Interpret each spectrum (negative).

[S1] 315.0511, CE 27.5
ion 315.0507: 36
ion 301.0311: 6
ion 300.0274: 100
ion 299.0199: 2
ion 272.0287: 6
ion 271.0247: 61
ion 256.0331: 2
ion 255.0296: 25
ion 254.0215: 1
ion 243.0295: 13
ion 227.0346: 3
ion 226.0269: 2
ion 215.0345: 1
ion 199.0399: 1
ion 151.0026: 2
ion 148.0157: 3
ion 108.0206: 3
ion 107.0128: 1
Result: [M-H]- of 3-O-methylquercetin (C16H12O7); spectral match. COc1c(-c2ccc(O)c(O)c2)oc2cc(O)cc(O)c2c1=O. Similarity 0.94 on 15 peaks.
Peaks: 199.0399: C12H7O3- | 215.0345: C12H7O4- | 227.0346: C13H7O4- (loss of C3H4O3) | 243.0295: C13H7O5- (loss of C3H4O2) | 300.0274: C15H8O7-• | 315.0507: C16H11O7- (precursor)

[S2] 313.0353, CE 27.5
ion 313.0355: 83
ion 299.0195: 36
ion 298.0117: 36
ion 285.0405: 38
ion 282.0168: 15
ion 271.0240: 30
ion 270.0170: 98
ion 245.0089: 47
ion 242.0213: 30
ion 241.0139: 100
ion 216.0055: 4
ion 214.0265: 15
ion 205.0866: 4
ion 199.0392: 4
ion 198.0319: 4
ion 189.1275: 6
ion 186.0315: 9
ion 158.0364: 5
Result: Ion formula C16H9O7-; adduct and structure open.
Peaks: 285.0405: C15H9O6- (loss of CO) | 313.0355: C16H9O7- (precursor)

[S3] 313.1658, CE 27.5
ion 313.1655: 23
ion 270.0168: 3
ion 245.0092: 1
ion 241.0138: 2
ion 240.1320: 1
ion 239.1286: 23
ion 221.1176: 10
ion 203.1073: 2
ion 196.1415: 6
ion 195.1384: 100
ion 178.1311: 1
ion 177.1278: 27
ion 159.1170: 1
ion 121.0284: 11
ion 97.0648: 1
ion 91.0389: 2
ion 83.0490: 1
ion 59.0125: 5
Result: Ion formula C16H25O6-; adduct and structure open.
Peaks: 177.1278: C12H17O- | 195.1384: C12H19O2- | 221.1176: C13H17O3- (loss of C3H8O3) | 239.1286: C13H19O4- (loss of C3H6O2) | 313.1655: C16H25O6- (precursor)

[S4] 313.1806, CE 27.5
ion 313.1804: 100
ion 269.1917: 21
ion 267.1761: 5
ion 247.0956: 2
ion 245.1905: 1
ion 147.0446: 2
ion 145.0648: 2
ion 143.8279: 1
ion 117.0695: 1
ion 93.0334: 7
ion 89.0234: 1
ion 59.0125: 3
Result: Ion formula C20H25O3-; adduct and structure open.
Peaks: 147.0446: C9H7O2- | 267.1761: C19H23O- (loss of CH2O2) | 269.1917: C19H25O- (loss of CO2) | 313.1804: C20H25O3- (precursor)

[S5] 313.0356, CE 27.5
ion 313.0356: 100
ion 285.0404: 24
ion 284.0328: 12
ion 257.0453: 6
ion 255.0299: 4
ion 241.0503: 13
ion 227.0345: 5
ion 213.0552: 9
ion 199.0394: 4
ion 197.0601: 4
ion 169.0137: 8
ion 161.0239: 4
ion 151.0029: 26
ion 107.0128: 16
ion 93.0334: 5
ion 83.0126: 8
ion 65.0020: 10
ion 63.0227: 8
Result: Ion formula C16H9O7-; adduct and structure open.
Peaks: 161.0239: C9H5O3- | 197.0601: C13H9O2- | 199.0394: C12H7O3- | 213.0552: C13H9O3- (loss of C3O4) | 227.0345: C13H7O4- (loss of C3H2O3) | 241.0503: C14H9O4- (loss of C2O3) | 257.0453: C14H9O5- (loss of C2O2) | 284.0328: C15H8O6-• | 285.0404: C15H9O6- (loss of CO) | 313.0356: C16H9O7- (precursor)

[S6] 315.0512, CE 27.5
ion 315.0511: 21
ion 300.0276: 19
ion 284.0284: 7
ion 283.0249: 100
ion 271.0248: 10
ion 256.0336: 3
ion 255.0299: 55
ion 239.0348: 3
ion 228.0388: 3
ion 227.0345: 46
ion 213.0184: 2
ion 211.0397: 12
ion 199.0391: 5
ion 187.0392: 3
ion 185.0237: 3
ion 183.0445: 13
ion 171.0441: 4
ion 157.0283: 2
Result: Ion formula C16H11O7-; adduct and structure open.
Peaks: 183.0445: C12H7O2- | 211.0397: C13H7O3- | 227.0345: C13H7O4- (loss of C3H4O3) | 300.0276: C15H8O7-• | 315.0511: C16H11O7- (precursor)

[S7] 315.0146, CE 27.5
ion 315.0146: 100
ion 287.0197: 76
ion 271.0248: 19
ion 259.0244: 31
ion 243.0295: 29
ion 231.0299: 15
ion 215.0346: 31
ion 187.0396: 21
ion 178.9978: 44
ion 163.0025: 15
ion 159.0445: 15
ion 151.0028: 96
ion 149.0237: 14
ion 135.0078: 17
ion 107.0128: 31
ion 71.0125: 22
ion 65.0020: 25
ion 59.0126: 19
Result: Ion C15H7O8-, likely [M-H]- of C15H8O8; structure open.
Candidates for C15H8O8 [M-H]-, with the chance of each: 0.20 O=C1C=C(c2oc3cc(O)cc(O)c3c(=O)c2O)C=C(O)C1=O | 0.08 O=C1C=CC(c2oc3cc(O)cc(O)c3c(=O)c2O)=C(O)C1=O | 0.72 other
Peaks: 215.0346: C12H7O4- (loss of C3O4) | 231.0299: C12H7O5- (loss of C3O3) | 243.0295: C13H7O5- (loss of C2O3) | 259.0244: C13H7O6- (loss of C2O2) | 315.0146: C15H7O8- (precursor)

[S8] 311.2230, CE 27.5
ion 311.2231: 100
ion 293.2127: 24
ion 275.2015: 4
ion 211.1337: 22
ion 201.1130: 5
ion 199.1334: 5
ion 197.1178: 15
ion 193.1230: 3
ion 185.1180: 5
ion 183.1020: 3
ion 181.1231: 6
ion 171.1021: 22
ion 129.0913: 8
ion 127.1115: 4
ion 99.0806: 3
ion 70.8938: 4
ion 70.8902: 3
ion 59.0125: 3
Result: Ion formula C18H31O4-; adduct and structure open.
Peaks: 129.0913: C7H13O2- | 171.1021: C9H15O3- | 181.1231: C11H17O2- | 183.1020: C10H15O3- | 185.1180: C10H17O3- | 193.1230: C12H17O2- | 197.1178: C11H17O3- | 199.1334: C11H19O3- | 201.1130: C10H17O4- | 211.1337: C12H19O3- | 275.2015: C18H27O2- (loss of 2 H2O) | 293.2127: C18H29O3- (loss of H2O) | 311.2231: C18H31O4- (precursor)

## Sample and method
Source given for the study: Albizia julibrissin
Acquired on: Q Exactive
Project: Reference metabolome of Albizia julibrissin, several tissues, redundant spectra removed
